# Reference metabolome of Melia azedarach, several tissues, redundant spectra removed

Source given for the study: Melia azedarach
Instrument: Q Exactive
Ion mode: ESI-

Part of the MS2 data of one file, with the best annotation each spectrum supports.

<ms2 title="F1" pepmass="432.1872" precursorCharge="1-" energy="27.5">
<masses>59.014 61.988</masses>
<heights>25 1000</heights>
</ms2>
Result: Best ion formula, uncertain: C19H30NO10-.

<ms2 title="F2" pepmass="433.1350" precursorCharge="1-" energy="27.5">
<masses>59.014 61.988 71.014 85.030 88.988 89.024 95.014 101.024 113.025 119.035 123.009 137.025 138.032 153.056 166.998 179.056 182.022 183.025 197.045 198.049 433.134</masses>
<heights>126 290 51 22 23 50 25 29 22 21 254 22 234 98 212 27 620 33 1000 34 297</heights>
<ann>"C2H3O2-" "" "C3H3O2-" "" "" "C3H5O3-" "" "" "" "" "" "" "C7H6O3-•" "C8H9O3-" "" "" "C8H6O5-•" "" "C9H9O5-" "" "C18H25O12- precursor"</ann>
</ms2>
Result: The ion is C18H25O12-.

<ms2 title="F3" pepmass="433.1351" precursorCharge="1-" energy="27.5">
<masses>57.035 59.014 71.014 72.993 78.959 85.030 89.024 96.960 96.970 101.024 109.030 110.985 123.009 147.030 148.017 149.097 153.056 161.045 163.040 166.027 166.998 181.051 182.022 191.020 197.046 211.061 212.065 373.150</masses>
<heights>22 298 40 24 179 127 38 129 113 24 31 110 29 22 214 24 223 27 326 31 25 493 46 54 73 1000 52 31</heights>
<ann>"" "C2H3O2-" "C3H3O2-" "" "" "C4H5O2-" "" "" "" "" "" "" "" "" "" "" "C8H9O3-" "" "C9H7O3-" "" "" "C9H9O4-" "" "C6H7O7-" "C9H9O5-" "C10H11O5-" "" ""</ann>
</ms2>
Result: The ion is C18H25O12-.

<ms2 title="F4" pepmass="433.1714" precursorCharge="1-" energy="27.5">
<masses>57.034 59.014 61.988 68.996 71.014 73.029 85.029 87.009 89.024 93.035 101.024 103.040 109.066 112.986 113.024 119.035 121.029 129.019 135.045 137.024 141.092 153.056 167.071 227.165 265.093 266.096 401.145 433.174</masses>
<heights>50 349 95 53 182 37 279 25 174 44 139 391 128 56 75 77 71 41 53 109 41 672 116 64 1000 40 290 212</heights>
<ann>"C3H5O-" "C2H3O2-" "" "" "C3H3O2-" "" "C4H5O2-" "" "C3H5O3-" "C6H5O-" "C4H5O3-" "C4H7O3-" "C7H9O-" "" "C5H5O3-" "C4H7O4-" "C7H5O2-" "C5H5O4-" "C8H7O2-" "C7H5O3-" "C8H13O2-" "C8H9O3-" "C9H11O3-" "C13H23O3-" "C10H17O8- (C9H12O3 lost)" "" "" "C19H29O11- precursor"</ann>
</ms2>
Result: Ion C19H29O11-, likely [M-H]- of C19H30O11; structure open.

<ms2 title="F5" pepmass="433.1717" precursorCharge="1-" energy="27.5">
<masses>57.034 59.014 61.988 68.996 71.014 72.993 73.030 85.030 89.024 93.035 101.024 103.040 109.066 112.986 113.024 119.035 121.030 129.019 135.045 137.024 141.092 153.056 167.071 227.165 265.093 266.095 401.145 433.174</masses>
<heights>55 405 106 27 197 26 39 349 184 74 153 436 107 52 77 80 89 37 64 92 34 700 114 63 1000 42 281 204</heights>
<ann>"C3H5O-" "C2H3O2-" "" "" "C3H3O2-" "" "" "C4H5O2-" "C3H5O3-" "C6H5O-" "C4H5O3-" "C4H7O3-" "C7H9O-" "" "C5H5O3-" "C4H7O4-" "C7H5O2-" "" "C8H7O2-" "C7H5O3-" "" "C8H9O3-" "C9H11O3-" "C13H23O3-" "C10H17O8- (C9H12O3 lost)" "" "" "C19H29O11- precursor"</ann>
</ms2>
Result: The ion is C19H29O11-.

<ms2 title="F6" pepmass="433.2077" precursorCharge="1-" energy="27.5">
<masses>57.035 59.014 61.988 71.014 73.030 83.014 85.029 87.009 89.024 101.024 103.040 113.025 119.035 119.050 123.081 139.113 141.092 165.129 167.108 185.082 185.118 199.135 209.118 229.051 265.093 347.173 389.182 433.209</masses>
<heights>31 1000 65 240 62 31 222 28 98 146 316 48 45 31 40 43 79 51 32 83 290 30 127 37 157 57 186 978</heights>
<ann>"" "C2H3O2-" "" "C3H3O2-" "C3H5O2-" "" "C4H5O2-" "" "C3H5O3-" "C4H5O3-" "C4H7O3-" "C5H5O3-" "C4H7O4-" "" "C8H11O-" "C9H15O-" "C8H13O2-" "C11H17O-" "" "C9H13O4-" "C10H17O3-" "" "C12H17O3-" "" "C10H17O8- (C10H16O2 lost)" "C16H27O8- (C4H6O2 lost)" "C18H29O9- (C2H4O lost)" "C20H33O10- precursor"</ann>
</ms2>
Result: Ion C20H33O10-, likely [M-H]- of C20H34O10; structure open.
Chance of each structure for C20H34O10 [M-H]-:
- CC(=CCCC(C)CCOC1OC(COC(=O)CC(C)O)C(O)C(O)C1O)C(=O)O (in silico) (13%)
- other (87%)

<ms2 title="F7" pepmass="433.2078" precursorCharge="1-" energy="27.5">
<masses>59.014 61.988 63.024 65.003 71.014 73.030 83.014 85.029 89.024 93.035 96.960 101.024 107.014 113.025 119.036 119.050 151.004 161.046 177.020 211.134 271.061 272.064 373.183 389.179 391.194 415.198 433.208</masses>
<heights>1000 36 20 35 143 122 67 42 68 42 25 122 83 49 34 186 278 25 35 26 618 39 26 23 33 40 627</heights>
<ann>"C2H3O2-" "" "" "" "C3H3O2-" "C3H5O2-" "C4H3O2-" "C4H5O2-" "C3H5O3-" "C6H5O-" "" "C4H5O3-" "" "C5H5O3-" "" "C8H7O-" "" "" "" "" "" "" "" "" "" "C20H31O9- (H2O lost)" "C20H33O10- precursor"</ann>
</ms2>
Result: The ion is C20H33O10-.

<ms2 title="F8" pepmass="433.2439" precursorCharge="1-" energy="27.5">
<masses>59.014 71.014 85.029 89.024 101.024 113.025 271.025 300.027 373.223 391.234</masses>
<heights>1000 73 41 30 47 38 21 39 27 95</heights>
<ann>"C2H3O2-" "C3H3O2-" "C4H5O2-" "" "C4H5O3-" "" "" "" "" "C19H35O8- (C2H2O lost)"</ann>
</ms2>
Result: The ion is C21H37O9-.

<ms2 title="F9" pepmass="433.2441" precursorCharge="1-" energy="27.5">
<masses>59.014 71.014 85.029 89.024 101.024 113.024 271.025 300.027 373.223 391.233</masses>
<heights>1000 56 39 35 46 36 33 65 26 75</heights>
<ann>"C2H3O2-" "C3H3O2-" "" "" "C4H5O3-" "" "" "" "" ""</ann>
</ms2>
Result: The ion is C21H37O9-.

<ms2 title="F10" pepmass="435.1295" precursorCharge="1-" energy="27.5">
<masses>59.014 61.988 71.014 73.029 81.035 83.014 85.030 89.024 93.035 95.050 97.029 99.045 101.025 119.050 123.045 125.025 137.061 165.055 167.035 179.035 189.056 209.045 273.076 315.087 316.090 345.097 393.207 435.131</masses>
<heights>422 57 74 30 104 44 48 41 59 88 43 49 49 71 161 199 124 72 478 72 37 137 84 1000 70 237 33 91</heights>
<ann>"" "" "" "" "C5H5O-" "C4H3O2-" "" "" "C6H5O-" "C6H7O-" "C5H5O2-" "C5H7O2-" "" "C8H7O-" "C7H7O2-" "C6H5O3-" "C8H9O2-" "C9H9O3-" "C8H7O4-" "C9H7O4-" "C11H9O3-" "C10H9O5-" "" "C17H15O6- (C4H8O4 lost)" "" "" "" "C21H23O10- precursor"</ann>
</ms2>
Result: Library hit: Nothofagin; C21H24O10; [M-H]-; O=C(CCc1ccc(O)cc1)c1c(O)cc(O)c(C2OC(CO)C(O)C(O)C2O)c1O.

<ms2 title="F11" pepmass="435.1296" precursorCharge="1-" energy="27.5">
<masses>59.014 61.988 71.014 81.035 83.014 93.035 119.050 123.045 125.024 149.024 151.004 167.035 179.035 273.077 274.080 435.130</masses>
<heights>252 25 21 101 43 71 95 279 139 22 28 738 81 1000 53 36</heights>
<ann>"" "" "" "C5H5O-" "C4H3O2-" "C6H5O-" "C8H7O-" "C7H7O2-" "C6H5O3-" "C8H5O3-" "" "C8H7O4-" "C9H7O4-" "C15H13O5- (C6H10O5 lost)" "" "C21H23O10- precursor"</ann>
</ms2>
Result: Phloridzin, C21H24O10, [M-H]-, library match (level 2). SMILES O=C(CCc1ccc(O)cc1)c1c(O)cc(O)cc1OC1OC(CO)C(O)C(O)C1O A positional isomer or stereoisomer could give the same spectrum. (Flavonoids)

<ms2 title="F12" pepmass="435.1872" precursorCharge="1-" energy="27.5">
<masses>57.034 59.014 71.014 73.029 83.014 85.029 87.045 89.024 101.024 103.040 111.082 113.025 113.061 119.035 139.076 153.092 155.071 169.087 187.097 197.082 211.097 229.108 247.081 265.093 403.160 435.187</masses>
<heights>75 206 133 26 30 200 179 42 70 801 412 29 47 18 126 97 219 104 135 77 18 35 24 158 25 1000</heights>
<ann>"C3H5O-" "C2H3O2-" "C3H3O2-" "" "" "C4H5O2-" "C4H7O2-" "C3H5O3-" "C4H5O3-" "C4H7O3-" "C7H11O-" "" "C6H9O2-" "" "C8H11O2-" "C9H13O2-" "C8H11O3-" "C9H13O3-" "C9H15O4-" "C10H13O4-" "" "C11H17O5-" "" "C10H17O8- (C9H14O3 lost)" "" "C19H31O11- precursor"</ann>
</ms2>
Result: Ion C19H31O11-, likely [M-H]- of C19H32O11; structure open.

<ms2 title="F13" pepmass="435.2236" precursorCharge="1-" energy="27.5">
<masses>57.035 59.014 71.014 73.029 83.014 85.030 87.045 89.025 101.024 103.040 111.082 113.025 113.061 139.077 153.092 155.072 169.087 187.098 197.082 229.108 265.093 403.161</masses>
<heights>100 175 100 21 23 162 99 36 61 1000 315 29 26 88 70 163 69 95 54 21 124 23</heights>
<ann>"C3H5O-" "C2H3O2-" "C3H3O2-" "" "" "C4H5O2-" "C4H7O2-" "" "C4H5O3-" "C4H7O3-" "C7H11O-" "" "" "C8H11O2-" "C9H13O2-" "C8H11O3-" "C9H13O3-" "C9H15O4-" "C10H13O4-" "" "C10H17O8- (C10H18O2 lost)" ""</ann>
</ms2>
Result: The ion is C20H35O10-.

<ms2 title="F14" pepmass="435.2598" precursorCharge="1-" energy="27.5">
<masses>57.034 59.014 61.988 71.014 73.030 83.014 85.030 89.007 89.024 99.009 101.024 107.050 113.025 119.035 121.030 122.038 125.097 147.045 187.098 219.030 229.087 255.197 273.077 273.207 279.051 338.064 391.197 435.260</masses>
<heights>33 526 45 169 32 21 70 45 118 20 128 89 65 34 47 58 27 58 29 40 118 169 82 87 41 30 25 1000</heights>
<ann>"C3H5O-" "C2H3O2-" "" "C3H3O2-" "C3H5O2-" "" "C4H5O2-" "" "C3H5O3-" "" "C4H5O3-" "C7H7O-" "C5H5O3-" "C4H7O4-" "C7H5O2-" "C7H6O2-•" "C8H13O-" "C9H7O2-" "C9H15O4-" "" "C14H13O3-" "C15H27O3- (C6H12O6 lost)" "" "C15H29O4- (C6H10O5 lost)" "" "" "" "C21H39O9- precursor"</ann>
</ms2>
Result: Ion C21H39O9-, likely [M-H]- of C21H40O9; structure open.

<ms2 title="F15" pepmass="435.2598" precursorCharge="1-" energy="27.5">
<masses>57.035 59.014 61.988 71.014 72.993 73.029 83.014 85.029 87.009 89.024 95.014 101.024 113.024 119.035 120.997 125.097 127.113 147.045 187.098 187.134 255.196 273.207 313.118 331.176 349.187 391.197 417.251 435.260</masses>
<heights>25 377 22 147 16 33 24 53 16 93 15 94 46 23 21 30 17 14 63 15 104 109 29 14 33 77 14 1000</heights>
<ann>"C3H5O-" "C2H3O2-" "" "C3H3O2-" "C2HO3-" "C3H5O2-" "C4H3O2-" "C4H5O2-" "C3H3O3-" "C3H5O3-" "" "C4H5O3-" "C5H5O3-" "C4H7O4-" "" "C8H13O-" "C8H15O-" "" "C9H15O4-" "" "" "" "" "" "C16H29O8- (C5H10O lost)" "" "" "C21H39O9- precursor"</ann>
</ms2>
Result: Ion C21H39O9-, likely [M-H]- of C21H40O9; structure open.

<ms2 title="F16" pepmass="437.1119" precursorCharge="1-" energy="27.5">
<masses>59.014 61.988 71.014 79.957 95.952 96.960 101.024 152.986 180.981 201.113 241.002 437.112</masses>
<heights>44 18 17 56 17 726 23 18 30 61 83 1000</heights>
<ann>"C2H3O2-" "" "" "" "" "HO4S-" "" "" "C4H5O6S-" "C10H17O4-" "C6H9O8S- (C11H16O3 lost)" "C17H25O11S- precursor"</ann>
</ms2>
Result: Ion C17H25O11S-, likely [M-H]- of C17H26O11S; structure open.

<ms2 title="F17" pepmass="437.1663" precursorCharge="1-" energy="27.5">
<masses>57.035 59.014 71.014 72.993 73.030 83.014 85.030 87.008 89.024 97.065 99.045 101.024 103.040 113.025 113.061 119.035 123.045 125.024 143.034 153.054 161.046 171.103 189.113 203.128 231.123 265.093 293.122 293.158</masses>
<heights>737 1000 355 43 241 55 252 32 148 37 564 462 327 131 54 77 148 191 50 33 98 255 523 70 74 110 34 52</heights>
<ann>"C3H5O-" "C2H3O2-" "C3H3O2-" "C2HO3-" "C3H5O2-" "C4H3O2-" "C4H5O2-" "" "C3H5O3-" "" "C5H7O2-" "C4H5O3-" "C4H7O3-" "C5H5O3-" "C6H9O2-" "C4H7O4-" "C7H7O2-" "C6H5O3-" "C6H7O4-" "" "C6H9O5-" "C9H15O3-" "C9H17O4-" "" "C11H19O5-" "C10H17O8- (C8H12O4 lost)" "" ""</ann>
</ms2>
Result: The ion is C18H29O12-.

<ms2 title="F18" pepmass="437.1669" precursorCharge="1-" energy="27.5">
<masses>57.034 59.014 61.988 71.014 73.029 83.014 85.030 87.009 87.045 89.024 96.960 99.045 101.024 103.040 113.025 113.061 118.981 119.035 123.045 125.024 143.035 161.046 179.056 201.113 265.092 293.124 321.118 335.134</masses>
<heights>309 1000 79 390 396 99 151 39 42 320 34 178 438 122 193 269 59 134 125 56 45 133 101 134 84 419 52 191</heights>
<ann>"C3H5O-" "C2H3O2-" "" "C3H3O2-" "C3H5O2-" "C4H3O2-" "C4H5O2-" "" "C4H7O2-" "C3H5O3-" "" "C5H7O2-" "C4H5O3-" "C4H7O3-" "C5H5O3-" "C6H9O2-" "" "C4H7O4-" "C7H7O2-" "C6H5O3-" "C6H7O4-" "C6H9O5-" "C6H11O6-" "C10H17O4-" "" "C12H21O8- (C6H8O4 lost)" "" ""</ann>
</ms2>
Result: The ion is C18H29O12-.

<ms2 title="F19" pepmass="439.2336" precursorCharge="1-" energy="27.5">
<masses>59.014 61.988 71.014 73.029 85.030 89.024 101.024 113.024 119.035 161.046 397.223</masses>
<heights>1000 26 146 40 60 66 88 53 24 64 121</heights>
<ann>"C2H3O2-" "" "C3H3O2-" "C3H5O2-" "C4H5O2-" "C3H5O3-" "C4H5O3-" "C5H5O3-" "" "C6H9O5-" ""</ann>
</ms2>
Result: Ion C23H35O8-, likely [M-H]- of C23H36O8; structure open. Class: Prenol lipids.

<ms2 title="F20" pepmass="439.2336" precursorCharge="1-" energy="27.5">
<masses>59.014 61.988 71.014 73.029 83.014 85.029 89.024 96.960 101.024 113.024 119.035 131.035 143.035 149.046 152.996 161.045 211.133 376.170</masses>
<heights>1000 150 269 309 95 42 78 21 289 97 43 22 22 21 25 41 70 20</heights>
<ann>"C2H3O2-" "" "C3H3O2-" "C3H5O2-" "C4H3O2-" "C4H5O2-" "C3H5O3-" "" "C4H5O3-" "C5H5O3-" "C4H7O4-" "" "" "" "" "C6H9O5-" "" ""</ann>
</ms2>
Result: The ion is C23H35O8-. Class: Prenol lipids.

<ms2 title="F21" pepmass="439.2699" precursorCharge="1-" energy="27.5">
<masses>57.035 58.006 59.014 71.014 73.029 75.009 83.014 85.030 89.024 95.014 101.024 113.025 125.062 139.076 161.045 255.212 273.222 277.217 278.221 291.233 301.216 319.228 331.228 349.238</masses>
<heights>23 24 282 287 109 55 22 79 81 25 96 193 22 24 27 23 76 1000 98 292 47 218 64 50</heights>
<ann>"" "" "C2H3O2-" "C3H3O2-" "C3H5O2-" "C2H3O3-" "" "C4H5O2-" "C3H5O3-" "" "C4H5O3-" "C5H5O3-" "" "" "" "" "" "C18H29O2- (C6H10O5 lost)" "" "C19H31O2- (C5H8O5 lost)" "" "C20H31O3- (C4H8O4 lost)" "" ""</ann>
</ms2>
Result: Ion C24H39O7-, likely [M-H]- of C24H40O7; structure open.

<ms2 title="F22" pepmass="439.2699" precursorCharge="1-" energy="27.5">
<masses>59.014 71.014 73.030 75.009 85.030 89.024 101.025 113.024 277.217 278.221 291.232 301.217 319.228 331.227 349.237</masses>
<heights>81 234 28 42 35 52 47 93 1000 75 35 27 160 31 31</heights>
<ann>"C2H3O2-" "C3H3O2-" "" "C2H3O3-" "" "C3H5O3-" "C4H5O3-" "C5H5O3-" "C18H29O2- (C6H10O5 lost)" "" "" "" "" "" ""</ann>
</ms2>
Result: Ion C24H39O7-, likely [M-H]- of C24H40O7; structure open.
